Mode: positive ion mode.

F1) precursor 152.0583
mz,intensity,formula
135.031,23,C5H3N4O+
136.017,2,
152.059,100,precursor
What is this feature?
Ion formula C5H6N5O+; adduct and structure open. (p = 0.97). tR 1.3 min.

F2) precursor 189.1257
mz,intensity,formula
86.095,49,
131.002,13,
132.103,61,C6H14NO2+
142.109,10,
143.094,9,
143.118,76,C7H15N2O+
165.059,10,
165.117,14,
173.081,10,
189.125,100,precursor
Which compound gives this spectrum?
Ion C8H17N2O3+, likely [M+H]+ of C8H16N2O3; structure open. (p = 0.97). tR 1.2 min.
Ranked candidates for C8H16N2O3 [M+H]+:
  0.26 Gly-Leu, CC(C)CC(NC(=O)CN)C(=O)O
  0.05 Gly-Ile, CCC(C)C(NC(=O)CN)C(=O)O
  0.03 3-methyl-2-(methylcarbamoylamino)pentanoic acid, CCC(C)C(NC(=O)NC)C(=O)O
  0.66 something else

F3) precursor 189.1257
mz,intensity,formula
86.083,9,
86.097,21,C5H12N+
132.102,49,C6H14NO2+
143.120,55,C7H15N2O+
144.123,10,
162.013,11,
171.110,15,
173.138,9,
179.116,14,
189.125,100,precursor
Annotation?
Ion C8H17N2O3+, likely [M+H]+ of C8H16N2O3; structure open. Class: Carboxylic acids and derivatives. (p = 0.96). tR 1.2 min.
Ranked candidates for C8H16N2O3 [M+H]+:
  0.26 Gly-Leu, CC(C)CC(NC(=O)CN)C(=O)O
  0.05 Gly-Ile, CCC(C)C(NC(=O)CN)C(=O)O
  0.69 something else

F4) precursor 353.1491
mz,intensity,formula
112.051,11,
136.074,14,C6H11NNaO+
166.087,36,C9H12NO2+
188.071,100,
189.126,38,
267.135,12,
271.242,11,
315.165,13,
316.105,12,
335.296,19,
Best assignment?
Ion formula C18H22N2NaO4+; adduct and structure open. Another ion of the same compound would help confirm this. (p = 0.93). tR 1.3 min.

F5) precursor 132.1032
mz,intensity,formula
86.098,51,C5H12N+
87.099,8,
96.083,8,C6H10N+
103.054,43,
132.104,100,precursor
Best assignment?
Ion C6H14NO2+, likely [M+H]+ of C6H13NO2; structure open. Class: Carboxylic acids and derivatives. (p = 0.91). tR 1.4 min.
Ranked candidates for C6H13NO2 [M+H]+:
  0.15 Leucine, CC(C)CC(N)C(=O)O
  0.05 Isoleucine, CCC(C)C(N)C(=O)O
  0.03 3-hydroxy-3-methyl-1-(methylamino)butan-2-one, CNCC(=O)C(C)(C)O
  0.77 something else

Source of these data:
Source: Mus musculus
Acquired on: maXis
Run details: health: NASH, HCC, CD8KO; genotype: Cd8a knockout; extract: ethanol-water (9:1); material: feces; method: reverse phase C18, ESI positive, maXis Impact HD; strain: C57Bl/6; time: 11 months; antibiotics: none; treatment: high-fat diet
Project: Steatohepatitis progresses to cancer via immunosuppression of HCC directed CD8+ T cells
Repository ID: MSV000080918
